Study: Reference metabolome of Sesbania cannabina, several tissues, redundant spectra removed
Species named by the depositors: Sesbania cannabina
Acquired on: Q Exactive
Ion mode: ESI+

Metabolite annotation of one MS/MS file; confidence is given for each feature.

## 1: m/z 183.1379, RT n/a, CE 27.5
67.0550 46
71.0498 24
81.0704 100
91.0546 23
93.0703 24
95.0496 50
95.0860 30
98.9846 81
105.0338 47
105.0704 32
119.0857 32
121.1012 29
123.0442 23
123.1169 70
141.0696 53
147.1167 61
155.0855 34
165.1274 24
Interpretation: Ion formula C11H19O2+; adduct and structure open.
Possible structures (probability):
6-(3-hexenyl)tetrahydro-2H-pyran-2-one, CCC=CCCC1CCCC(=O)O1 as [M+H]+ 11%
CC(O)CCCCCC1CCC(=O)O1 as [M+H-H2O]+ (in silico) 8%
4-Hydroxy-4-methyl-7-decenoic acid gamma-lactone, CCC=CCCC1(C)CCC(=O)O1 as [M+H]+ 3%
not listed 78%
Assigned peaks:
165.1274 = C11H17O+ (loss of H2O)
147.1167 = C11H15+ (loss of 2 H2O)
123.1169 = C9H15+ (loss of C2H4O2)
121.1012 = C9H13+ (loss of C2H6O2)
119.0857 = C9H11+ (loss of C2H8O2)
105.0704 = C8H9+ (loss of C3H10O2)
95.0860 = C7H11+ (loss of C4H8O2)
95.0496 = C6H7O+ (loss of C5H12O)
93.0703 = C7H9+ (loss of C4H10O2)
91.0546 = C7H7+ (loss of C4H12O2)
81.0704 = C6H9+
71.0498 = C4H7O+
67.0550 = C5H7+

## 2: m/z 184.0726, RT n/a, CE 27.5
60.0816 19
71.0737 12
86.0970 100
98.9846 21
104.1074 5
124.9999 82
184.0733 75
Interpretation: [M]+ of Phosphocholine (C5H15NO4P); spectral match. C[N+](C)(C)CCOP(=O)(O)O.
Assigned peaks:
184.0733 = precursor
124.9999 = C2H6O4P+ (loss of C3H9N)
104.1074 = C5H14NO+ choline
98.9846 = H4O4P+ (loss of C5H11N)
86.0970 = C5H12N+ (loss of H3PO4)
60.0816 = C3H10N+ protonated trimethylamine

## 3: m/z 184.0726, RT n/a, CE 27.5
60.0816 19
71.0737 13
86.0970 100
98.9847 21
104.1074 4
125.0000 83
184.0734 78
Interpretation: Level 2: Phosphocholine | C5H15NO4P | [M]+ | C[N+](C)(C)CCOP(=O)(O)O No standard was run, so an isomer is possible.
Assigned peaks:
184.0734 = precursor
125.0000 = C2H6O4P+ (loss of C3H9N)
104.1074 = C5H14NO+ choline
98.9847 = H4O4P+ (loss of C5H11N)
86.0970 = C5H12N+ (loss of H3PO4)
60.0816 = C3H10N+ protonated trimethylamine

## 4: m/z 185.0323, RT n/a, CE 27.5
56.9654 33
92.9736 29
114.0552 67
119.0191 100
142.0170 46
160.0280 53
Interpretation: Not annotated.

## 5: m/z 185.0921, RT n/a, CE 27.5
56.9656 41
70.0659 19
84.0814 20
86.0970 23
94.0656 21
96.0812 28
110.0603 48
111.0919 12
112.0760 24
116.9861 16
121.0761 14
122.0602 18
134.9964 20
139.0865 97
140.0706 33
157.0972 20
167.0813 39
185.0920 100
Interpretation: Ion formula C8H13N2O3+; adduct and structure open.
Assigned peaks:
185.0920 = precursor
167.0813 = C8H11N2O2+ (loss of H2O)
157.0972 = C7H13N2O2+ (loss of CO)
140.0706 = C7H10NO2+ (loss of CH3NO)
139.0865 = C7H11N2O+ (loss of CH2O2)
122.0602 = C7H8NO+ (loss of CH5NO2)
121.0761 = C7H9N2+ (loss of CH2O2 + H2O)
112.0760 = C6H10NO+ (loss of C2H3NO2)
111.0919 = C6H11N2+ (loss of C2H2O3)
110.0603 = C6H8NO+ (loss of C2H5NO2)
96.0812 = C6H10N+ (loss of C2H3NO3)
94.0656 = C6H8N+ (loss of C2H5NO3)
86.0970 = C5H12N+ (loss of C3HNO3)
84.0814 = C5H10N+
70.0659 = C4H8N+

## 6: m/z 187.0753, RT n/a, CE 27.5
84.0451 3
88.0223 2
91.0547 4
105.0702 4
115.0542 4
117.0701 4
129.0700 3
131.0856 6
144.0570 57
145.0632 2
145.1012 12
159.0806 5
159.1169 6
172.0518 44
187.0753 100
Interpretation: Ion formula C12H11O2+; adduct and structure open.
Assigned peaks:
187.0753 = precursor
172.0518 = C11H8O2+•
159.0806 = C11H11O+ (loss of CO)
144.0570 = C10H8O+•
131.0856 = C10H11+ (loss of C2O2)
129.0700 = C10H9+ (loss of C2H2O2)
117.0701 = C9H9+ (loss of C3H2O2)
115.0542 = C9H7+ (loss of C3H4O2)
105.0702 = C8H9+ (loss of C4H2O2)
91.0547 = C7H7+ (loss of C5H4O2)

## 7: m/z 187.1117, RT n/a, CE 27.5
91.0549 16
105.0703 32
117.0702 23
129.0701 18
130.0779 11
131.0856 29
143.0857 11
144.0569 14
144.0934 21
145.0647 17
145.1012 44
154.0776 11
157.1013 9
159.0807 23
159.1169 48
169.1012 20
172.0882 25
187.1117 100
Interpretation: Ion formula C13H15O+; adduct and structure open.
Assigned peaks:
187.1117 = precursor
172.0882 = C12H12O+•
169.1012 = C13H13+ (loss of H2O)
159.1169 = C12H15+ (loss of CO)
159.0807 = C11H11O+ (loss of C2H4)
157.1013 = C12H13+ (loss of CH2O)
154.0776 = C12H10+•
145.1012 = C11H13+ (loss of C2H2O)
145.0647 = C10H9O+ (loss of C3H6)
144.0934 = C11H12+•
144.0569 = C10H8O+•
143.0857 = C11H11+ (loss of C2H4O)
131.0856 = C10H11+ (loss of C3H4O)
130.0779 = C10H10+•
129.0701 = C10H9+ (loss of C3H6O)
117.0702 = C9H9+ (loss of C4H6O)
105.0703 = C8H9+ (loss of C5H6O)
91.0549 = C7H7+ (loss of C6H8O)

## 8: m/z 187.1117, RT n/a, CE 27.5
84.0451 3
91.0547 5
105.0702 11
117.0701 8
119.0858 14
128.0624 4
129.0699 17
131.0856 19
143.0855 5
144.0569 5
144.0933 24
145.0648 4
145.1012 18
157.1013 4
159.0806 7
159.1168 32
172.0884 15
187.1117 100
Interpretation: Ion formula C13H15O+; adduct and structure open.
Assigned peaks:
187.1117 = precursor
172.0884 = C12H12O+•
159.1168 = C12H15+ (loss of CO)
159.0806 = C11H11O+ (loss of C2H4)
157.1013 = C12H13+ (loss of CH2O)
145.1012 = C11H13+ (loss of C2H2O)
145.0648 = C10H9O+ (loss of C3H6)
144.0933 = C11H12+•
144.0569 = C10H8O+•
143.0855 = C11H11+ (loss of C2H4O)
131.0856 = C10H11+ (loss of C3H4O)
129.0699 = C10H9+ (loss of C3H6O)
128.0624 = C10H8+•
119.0858 = C9H11+ (loss of C4H4O)
117.0701 = C9H9+ (loss of C4H6O)
105.0702 = C8H9+ (loss of C5H6O)
91.0547 = C7H7+ (loss of C6H8O)
